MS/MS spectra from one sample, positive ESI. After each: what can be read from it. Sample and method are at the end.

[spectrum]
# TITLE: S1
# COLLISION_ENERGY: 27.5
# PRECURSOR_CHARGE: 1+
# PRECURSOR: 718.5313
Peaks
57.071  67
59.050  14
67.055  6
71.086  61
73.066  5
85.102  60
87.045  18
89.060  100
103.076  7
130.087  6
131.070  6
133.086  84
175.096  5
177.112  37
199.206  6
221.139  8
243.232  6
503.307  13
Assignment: Assigned ions: 133.086 C6H13O3+, 89.060 C4H9O2+, 57.071 C4H9+. C35H76NO13+; most likely C35H72O13 as [M+NH4]+. No structure assigned. Class: Organooxygen compounds.
Candidates for C35H72O13 [M+NH4]+, with the chance of each: 48% CCCCCCCCCCCOCCOCCOCCOCCOCCOCCOCCOCCOCCOCCOCCOCCO; 52% none of these

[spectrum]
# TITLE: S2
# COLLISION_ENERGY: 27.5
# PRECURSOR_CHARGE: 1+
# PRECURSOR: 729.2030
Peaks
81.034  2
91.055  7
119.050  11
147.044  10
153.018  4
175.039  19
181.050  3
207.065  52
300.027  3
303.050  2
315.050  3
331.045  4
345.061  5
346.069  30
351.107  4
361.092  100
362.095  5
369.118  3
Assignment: Fragments: 361.092 C18H17O8+, 207.065 C11H11O4+, 175.039 C10H7O3+, 147.044 C9H7O2+, 119.050 C8H7O+, 91.055 C7H7+. The ion is C35H37O17+. Class: Flavonoids.

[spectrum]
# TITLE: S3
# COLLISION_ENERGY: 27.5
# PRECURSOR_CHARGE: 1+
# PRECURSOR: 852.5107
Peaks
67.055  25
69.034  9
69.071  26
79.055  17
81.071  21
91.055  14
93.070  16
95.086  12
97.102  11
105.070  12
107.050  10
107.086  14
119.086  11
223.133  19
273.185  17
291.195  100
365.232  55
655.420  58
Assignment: Fragment formulas: 655.420 C39H59O8+, 365.232 C21H33O5+, 291.195 C18H27O3+, 81.071 C6H9+, 69.071 C5H9+, 67.055 C5H7+. C45H74NO14+; most likely C45H70O14 as [M+NH4]+. No structure assigned.

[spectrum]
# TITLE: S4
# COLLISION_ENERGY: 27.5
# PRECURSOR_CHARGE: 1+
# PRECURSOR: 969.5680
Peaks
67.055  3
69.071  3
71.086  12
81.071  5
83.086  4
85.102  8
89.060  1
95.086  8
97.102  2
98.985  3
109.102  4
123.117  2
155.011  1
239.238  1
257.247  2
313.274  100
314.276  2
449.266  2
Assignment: Fragments: 313.274 C19H37O3+, 95.086 C7H11+, 71.086 C5H11+. The ion is C44H91O18P2+.

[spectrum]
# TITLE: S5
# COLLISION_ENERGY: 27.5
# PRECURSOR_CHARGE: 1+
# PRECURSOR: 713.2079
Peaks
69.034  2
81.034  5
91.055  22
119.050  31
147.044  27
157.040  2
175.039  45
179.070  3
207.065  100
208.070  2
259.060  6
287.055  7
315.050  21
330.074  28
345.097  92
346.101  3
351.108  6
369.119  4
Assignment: Fragments: 345.097 C18H17O7+, 207.065 C11H11O4+, 175.039 C10H7O3+, 147.044 C9H7O2+, 119.050 C8H7O+, 91.055 C7H7+. The ion is C35H37O16+. Class: Flavonoids.

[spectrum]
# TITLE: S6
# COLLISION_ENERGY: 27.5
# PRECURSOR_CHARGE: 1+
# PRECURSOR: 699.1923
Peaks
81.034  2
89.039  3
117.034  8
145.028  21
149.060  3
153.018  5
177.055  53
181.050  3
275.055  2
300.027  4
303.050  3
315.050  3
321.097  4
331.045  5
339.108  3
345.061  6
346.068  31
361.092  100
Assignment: Fragment formulas: 361.092 C18H17O8+, 345.061 C17H13O8+, 177.055 C10H9O3+, 153.018 C7H5O4+, 145.028 C9H5O2+, 117.034 C8H5O+. Tentative composition C34H35O16+.

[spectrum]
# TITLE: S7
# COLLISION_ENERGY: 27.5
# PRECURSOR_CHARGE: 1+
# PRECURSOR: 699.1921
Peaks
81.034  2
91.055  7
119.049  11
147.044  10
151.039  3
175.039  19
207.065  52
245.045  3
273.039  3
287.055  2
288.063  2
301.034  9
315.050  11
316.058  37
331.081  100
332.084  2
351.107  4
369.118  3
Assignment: Assigned ions: 331.081 C17H15O7+, 207.065 C11H11O4+. The ion is C34H35O16+. Class: Flavonoids.

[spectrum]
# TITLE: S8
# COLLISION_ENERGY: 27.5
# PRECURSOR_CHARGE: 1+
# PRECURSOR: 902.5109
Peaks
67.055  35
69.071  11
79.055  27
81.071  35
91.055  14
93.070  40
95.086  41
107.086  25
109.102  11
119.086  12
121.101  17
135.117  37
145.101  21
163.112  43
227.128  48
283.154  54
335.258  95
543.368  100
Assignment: Peaks explained: 543.368 C33H51O6+, 335.258 C21H35O3+. C45H76NO17+; most likely C45H72O17 as [M+NH4]+. No structure assigned.

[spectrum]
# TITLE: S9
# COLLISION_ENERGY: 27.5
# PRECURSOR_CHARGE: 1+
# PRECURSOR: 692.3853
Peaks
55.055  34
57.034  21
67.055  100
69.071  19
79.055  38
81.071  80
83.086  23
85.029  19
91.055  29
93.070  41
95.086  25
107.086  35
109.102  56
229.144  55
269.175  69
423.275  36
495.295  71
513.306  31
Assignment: Assigned ions: 81.071 C6H9+, 67.055 C5H7+. C33H58NO14+; most likely C33H54O14 as [M+NH4]+. No structure assigned.

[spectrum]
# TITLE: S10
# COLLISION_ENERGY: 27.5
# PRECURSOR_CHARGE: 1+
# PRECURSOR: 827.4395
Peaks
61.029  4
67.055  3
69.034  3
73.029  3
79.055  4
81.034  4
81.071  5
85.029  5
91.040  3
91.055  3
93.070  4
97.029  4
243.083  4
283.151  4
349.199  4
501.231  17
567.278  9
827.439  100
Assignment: Fragments: 567.278 C27H44NaO11+, 501.231 C22H38NaO11+. C40H68NaO16+; most likely C40H68O16 as [M+Na]+. No structure assigned.

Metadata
Species named by the depositors: Macadamia ternifolia
Instrument: Q Exactive
Title: Reference metabolome of Macadamia ternifolia, several tissues, redundant spectra removed
